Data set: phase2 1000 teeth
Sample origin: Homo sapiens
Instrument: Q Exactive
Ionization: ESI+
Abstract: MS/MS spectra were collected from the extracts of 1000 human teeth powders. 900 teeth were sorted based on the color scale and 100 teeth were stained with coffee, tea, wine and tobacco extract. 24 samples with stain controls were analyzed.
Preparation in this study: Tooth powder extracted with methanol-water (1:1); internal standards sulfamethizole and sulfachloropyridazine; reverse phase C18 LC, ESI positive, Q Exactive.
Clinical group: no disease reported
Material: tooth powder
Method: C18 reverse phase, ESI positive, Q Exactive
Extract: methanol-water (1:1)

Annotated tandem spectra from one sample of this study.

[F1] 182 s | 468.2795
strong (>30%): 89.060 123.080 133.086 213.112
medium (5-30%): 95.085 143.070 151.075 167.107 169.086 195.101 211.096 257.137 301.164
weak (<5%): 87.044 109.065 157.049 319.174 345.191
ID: C21H42NO10+; most likely C21H38O10 as [M+NH4]+. No structure assigned. Estimated probability 0.96.
Peak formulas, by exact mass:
m/z 89.060 C4H9O2+
m/z 95.085 C7H11+
m/z 123.080 C8H11O+
m/z 133.086 C6H13O3+
m/z 143.070 C7H11O3+
m/z 151.075 C9H11O2+
m/z 157.049 C7H9O4+
m/z 167.107 C10H15O2+
m/z 169.086 C9H13O3+
m/z 195.101 C11H15O3+
m/z 211.096 C11H15O4+
m/z 213.112 C11H17O4+
m/z 257.137 C13H21O5+

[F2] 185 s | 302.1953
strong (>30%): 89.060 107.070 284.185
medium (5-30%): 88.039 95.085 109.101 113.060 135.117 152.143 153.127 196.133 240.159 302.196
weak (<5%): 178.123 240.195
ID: C15H28NO5+; most likely C15H27NO5 as [M+H]+. No structure assigned. Estimated probability 0.95.
Peak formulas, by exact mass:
m/z 88.039 C3H6NO2+
m/z 89.060 C4H9O2+
m/z 95.085 C7H11+
m/z 107.070 C4H11O3+
m/z 109.101 C8H13+
m/z 113.060 C6H9O2+
m/z 135.117 C10H15+
m/z 152.143 C10H18N+
m/z 153.127 C10H17O+
m/z 196.133 C11H18NO2+
m/z 240.159 C13H22NO3+
m/z 284.185 C15H26NO4+
m/z 302.196 precursor

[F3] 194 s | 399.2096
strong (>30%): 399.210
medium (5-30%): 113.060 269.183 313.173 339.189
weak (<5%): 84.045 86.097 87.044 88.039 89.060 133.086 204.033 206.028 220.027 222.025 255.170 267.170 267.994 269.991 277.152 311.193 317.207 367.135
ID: C17H32N2NaO7+; most likely C17H32N2O7 as [M+Na]+. No structure assigned. Estimated probability 0.91.
Peak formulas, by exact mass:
m/z 87.044 C4H7O2+
m/z 88.039 C3H6NO2+
m/z 113.060 C6H9O2+
m/z 267.170 C14H23N2O3+
m/z 269.183 C12H26N2NaO3+
m/z 277.152 C13H22N2NaO3+
m/z 311.193 C14H28N2NaO4+
m/z 313.173 C13H26N2NaO5+
m/z 339.189 C15H28N2NaO5+
m/z 399.210 precursor

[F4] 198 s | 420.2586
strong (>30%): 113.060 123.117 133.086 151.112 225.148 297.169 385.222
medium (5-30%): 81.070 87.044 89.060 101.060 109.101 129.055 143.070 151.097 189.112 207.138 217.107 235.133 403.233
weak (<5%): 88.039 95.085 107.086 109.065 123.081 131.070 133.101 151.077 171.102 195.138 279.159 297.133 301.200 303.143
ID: C20H38NO8+; most likely C20H34O8 as [M+NH4]+. No structure assigned. Estimated probability 0.97.
Peak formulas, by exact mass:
m/z 81.070 C6H9+
m/z 87.044 C4H7O2+
m/z 89.060 C4H9O2+
m/z 101.060 C5H9O2+
m/z 109.101 C8H13+
m/z 113.060 C6H9O2+
m/z 123.117 C9H15+
m/z 129.055 C6H9O3+
m/z 133.086 C6H13O3+
m/z 133.101 C10H13+
m/z 143.070 C7H11O3+
m/z 151.097 C6H15O4+
m/z 151.112 C10H15O+
m/z 189.112 C9H17O4+
m/z 195.138 C12H19O2+
m/z 207.138 C13H19O2+
m/z 217.107 C10H17O5+
m/z 225.148 C13H21O3+
m/z 385.222 C20H33O7+
m/z 403.233 C20H35O8+

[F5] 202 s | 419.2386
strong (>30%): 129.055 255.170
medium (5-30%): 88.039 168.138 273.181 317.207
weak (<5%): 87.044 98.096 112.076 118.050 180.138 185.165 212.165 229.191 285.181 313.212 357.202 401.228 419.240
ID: C19H35N2O8+; most likely C19H34N2O8 as [M+H]+. No structure assigned. Estimated probability 0.97.
Peak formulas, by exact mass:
m/z 88.039 C3H6NO2+
m/z 129.055 C6H9O3+
m/z 168.138 C10H18NO+
m/z 229.191 C12H25N2O2+
m/z 255.170 C13H23N2O3+
m/z 273.181 C13H25N2O4+
m/z 317.207 C15H29N2O5+
m/z 419.240 precursor

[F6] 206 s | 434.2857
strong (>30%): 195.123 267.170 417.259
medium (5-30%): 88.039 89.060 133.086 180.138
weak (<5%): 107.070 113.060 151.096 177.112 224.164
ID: Formula only (level 4): ion C20H40N3O7+; adduct uncertain.
Peak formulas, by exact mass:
m/z 88.039 C3H6NO2+
m/z 89.060 C4H9O2+
m/z 113.060 C6H9O2+
m/z 133.086 C6H13O3+
m/z 151.096 C6H15O4+
m/z 177.112 C8H17O4+
m/z 180.138 C11H18NO+
m/z 195.123 C8H19O5+
m/z 224.164 C13H22NO2+
m/z 417.259 C20H37N2O7+

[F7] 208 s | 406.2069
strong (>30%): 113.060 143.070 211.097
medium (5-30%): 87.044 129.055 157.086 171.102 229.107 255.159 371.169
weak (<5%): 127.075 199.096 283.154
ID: C18H32NO9+; most likely C18H28O9 as [M+NH4]+. No structure assigned. Estimated probability 0.94.
Peak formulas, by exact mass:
m/z 87.044 C4H7O2+
m/z 113.060 C6H9O2+
m/z 127.075 C7H11O2+
m/z 129.055 C6H9O3+
m/z 143.070 C7H11O3+
m/z 157.086 C8H13O3+
m/z 171.102 C9H15O3+
m/z 199.096 C10H15O4+
m/z 211.097 C11H15O4+
m/z 229.107 C11H17O5+
m/z 255.159 C14H23O4+
m/z 283.154 C15H23O5+
m/z 371.169 C18H27O8+

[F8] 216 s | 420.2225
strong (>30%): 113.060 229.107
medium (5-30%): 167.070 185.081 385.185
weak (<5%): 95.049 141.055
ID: C19H34NO9+; most likely C19H30O9 as [M+NH4]+. No structure assigned. Estimated probability 0.97.
Peak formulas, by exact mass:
m/z 113.060 C6H9O2+
m/z 141.055 C7H9O3+
m/z 167.070 C9H11O3+
m/z 185.081 C9H13O4+
m/z 229.107 C11H17O5+
m/z 385.185 C19H29O8+

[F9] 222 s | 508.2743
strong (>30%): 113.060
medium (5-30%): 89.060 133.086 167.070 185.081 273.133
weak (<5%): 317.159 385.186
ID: C23H42NO11+; most likely C23H38O11 as [M+NH4]+. No structure assigned. Estimated probability 0.85.
Peak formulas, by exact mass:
m/z 89.060 C4H9O2+
m/z 113.060 C6H9O2+
m/z 133.086 C6H13O3+
m/z 167.070 C9H11O3+
m/z 185.081 C9H13O4+
m/z 273.133 C13H21O6+

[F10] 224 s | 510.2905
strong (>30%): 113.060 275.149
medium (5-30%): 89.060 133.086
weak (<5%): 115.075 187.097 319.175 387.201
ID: C23H44NO11+; most likely C23H40O11 as [M+NH4]+. No structure assigned. Estimated probability 0.75.
Peak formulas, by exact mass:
m/z 89.060 C4H9O2+
m/z 113.060 C6H9O2+
m/z 133.086 C6H13O3+
m/z 187.097 C9H15O4+
m/z 275.149 C13H23O6+

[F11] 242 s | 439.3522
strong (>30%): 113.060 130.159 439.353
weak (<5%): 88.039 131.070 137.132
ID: Best ion formula, uncertain: C25H47N2O4+. Estimated probability 0.61.
Peak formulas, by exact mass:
m/z 113.060 C6H9O2+
m/z 130.159 C8H20N+
m/z 131.070 C6H11O3+
m/z 439.353 precursor

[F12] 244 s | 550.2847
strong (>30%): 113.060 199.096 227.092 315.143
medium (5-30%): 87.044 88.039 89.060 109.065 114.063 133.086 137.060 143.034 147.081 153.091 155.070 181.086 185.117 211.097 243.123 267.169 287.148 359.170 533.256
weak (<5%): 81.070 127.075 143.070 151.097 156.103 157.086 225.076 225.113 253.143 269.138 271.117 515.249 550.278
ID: Ion formula C25H44NO12+; adduct and structure open. Estimated probability 0.94.
Peak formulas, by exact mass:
m/z 87.044 C4H7O2+
m/z 89.060 C4H9O2+
m/z 109.065 C7H9O+
m/z 113.060 C6H9O2+
m/z 133.086 C6H13O3+
m/z 137.060 C8H9O2+
m/z 143.034 C6H7O4+
m/z 147.081 C10H11O+
m/z 153.091 C9H13O2+
m/z 155.070 C8H11O3+
m/z 156.103 C8H14NO2+
m/z 181.086 C10H13O3+
m/z 185.117 C10H17O3+
m/z 199.096 C10H15O4+
m/z 211.097 C11H15O4+
m/z 225.113 C12H17O4+
m/z 227.092 C11H15O5+
m/z 243.123 C12H19O5+
m/z 253.143 C14H21O4+
m/z 287.148 C14H23O6+
m/z 315.143 C15H23O7+
m/z 359.170 C17H27O8+

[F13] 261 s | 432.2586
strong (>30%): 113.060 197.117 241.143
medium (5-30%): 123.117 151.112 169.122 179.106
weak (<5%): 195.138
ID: C21H38NO8+ fits the precursor and fragments; [M+NH4]+ of C21H34O8. Structure not assigned.
Peak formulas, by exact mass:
m/z 113.060 C6H9O2+
m/z 123.117 C9H15+
m/z 151.112 C10H15O+
m/z 169.122 C10H17O2+
m/z 179.106 C11H15O2+
m/z 197.117 C11H17O3+
m/z 241.143 C13H21O4+

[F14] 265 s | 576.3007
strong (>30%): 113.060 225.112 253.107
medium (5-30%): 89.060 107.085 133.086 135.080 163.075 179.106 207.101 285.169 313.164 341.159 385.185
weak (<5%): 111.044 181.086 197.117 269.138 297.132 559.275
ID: C27H46NO12+; most likely C27H42O12 as [M+NH4]+. No structure assigned. Estimated probability 0.89.
Peak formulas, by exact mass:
m/z 89.060 C4H9O2+
m/z 107.085 C8H11+
m/z 113.060 C6H9O2+
m/z 133.086 C6H13O3+
m/z 135.080 C9H11O+
m/z 163.075 C10H11O2+
m/z 179.106 C11H15O2+
m/z 207.101 C12H15O3+
m/z 225.112 C12H17O4+
m/z 253.107 C13H17O5+
m/z 285.169 C15H25O5+
m/z 313.164 C16H25O6+
m/z 341.159 C17H25O7+
m/z 385.185 C19H29O8+

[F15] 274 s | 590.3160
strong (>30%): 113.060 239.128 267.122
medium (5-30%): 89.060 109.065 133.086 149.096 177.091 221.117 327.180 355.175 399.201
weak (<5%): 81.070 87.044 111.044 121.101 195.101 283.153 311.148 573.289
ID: C28H48NO12+; most likely C28H44O12 as [M+NH4]+. No structure assigned. Estimated probability 0.83.
Peak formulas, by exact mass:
m/z 89.060 C4H9O2+
m/z 109.065 C7H9O+
m/z 113.060 C6H9O2+
m/z 121.101 C9H13+
m/z 133.086 C6H13O3+
m/z 149.096 C10H13O+
m/z 177.091 C11H13O2+
m/z 195.101 C11H15O3+
m/z 221.117 C13H17O3+
m/z 239.128 C13H19O4+
m/z 267.122 C14H19O5+
m/z 327.180 C17H27O6+
m/z 355.175 C18H27O7+
m/z 399.201 C20H31O8+

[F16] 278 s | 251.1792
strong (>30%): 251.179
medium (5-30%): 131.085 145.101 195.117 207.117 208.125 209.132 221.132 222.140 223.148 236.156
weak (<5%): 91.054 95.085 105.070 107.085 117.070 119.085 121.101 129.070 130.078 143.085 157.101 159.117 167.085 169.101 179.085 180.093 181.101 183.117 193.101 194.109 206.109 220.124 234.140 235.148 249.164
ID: Ion formula C19H23+; adduct and structure open. Estimated probability 0.99.
Peak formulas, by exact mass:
m/z 91.054 C7H7+
m/z 95.085 C7H11+
m/z 105.070 C8H9+
m/z 107.085 C8H11+
m/z 117.070 C9H9+
m/z 119.085 C9H11+
m/z 121.101 C9H13+
m/z 131.085 C10H11+
m/z 143.085 C11H11+
m/z 145.101 C11H13+
m/z 157.101 C12H13+
m/z 159.117 C12H15+
m/z 167.085 C13H11+
m/z 169.101 C13H13+
m/z 179.085 C14H11+
m/z 181.101 C14H13+
m/z 183.117 C14H15+
m/z 193.101 C15H13+
m/z 194.109 C15H14+•
m/z 195.117 C15H15+
m/z 207.117 C16H15+
m/z 208.125 C16H16+•
m/z 209.132 C16H17+
m/z 221.132 C17H17+
m/z 222.140 C17H18+•
m/z 223.148 C17H19+
m/z 236.156 C18H20+•
m/z 251.179 precursor

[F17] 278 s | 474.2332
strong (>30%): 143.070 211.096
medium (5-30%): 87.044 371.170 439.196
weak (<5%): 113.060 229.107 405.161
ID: C22H36NO10+; most likely C22H32O10 as [M+NH4]+. No structure assigned. Estimated probability 0.97.
Structure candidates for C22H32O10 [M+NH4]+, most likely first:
17% C=C(C)C(=O)OCC(O)COC(=O)C1CCCCC1C(=O)OCC(O)COC(=O)C(=C)C
12% C=C(C)C(=O)OCC(O)COC(=O)C1CCC(C(=O)OCC(O)COC(=O)C(=C)C)CC1
9% C=C(C)C(=O)OCC(O)COC(=O)C(=C)CC(C)(C)C(=O)OCC(O)COC(=O)C(=C)C
62% none of these
Peak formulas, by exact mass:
m/z 87.044 C4H7O2+
m/z 143.070 C7H11O3+
m/z 211.096 C11H15O4+
m/z 229.107 C11H17O5+
m/z 371.170 C18H27O8+
m/z 439.196 C22H31O9+

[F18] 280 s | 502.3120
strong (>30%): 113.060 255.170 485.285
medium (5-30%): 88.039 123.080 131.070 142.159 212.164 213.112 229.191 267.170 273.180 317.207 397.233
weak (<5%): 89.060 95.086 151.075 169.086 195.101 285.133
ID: Ion formula C24H44N3O8+; adduct and structure open. Estimated probability 0.94.
Peak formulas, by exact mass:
m/z 88.039 C3H6NO2+
m/z 89.060 C4H9O2+
m/z 113.060 C6H9O2+
m/z 123.080 C8H11O+
m/z 131.070 C6H11O3+
m/z 142.159 C9H20N+
m/z 212.164 C12H22NO2+
m/z 213.112 C11H17O4+
m/z 229.191 C12H25N2O2+
m/z 255.170 C13H23N2O3+
m/z 267.170 C14H23N2O3+
m/z 273.180 C13H25N2O4+
m/z 317.207 C15H29N2O5+
m/z 397.233 C20H33N2O6+
m/z 485.285 C24H41N2O8+
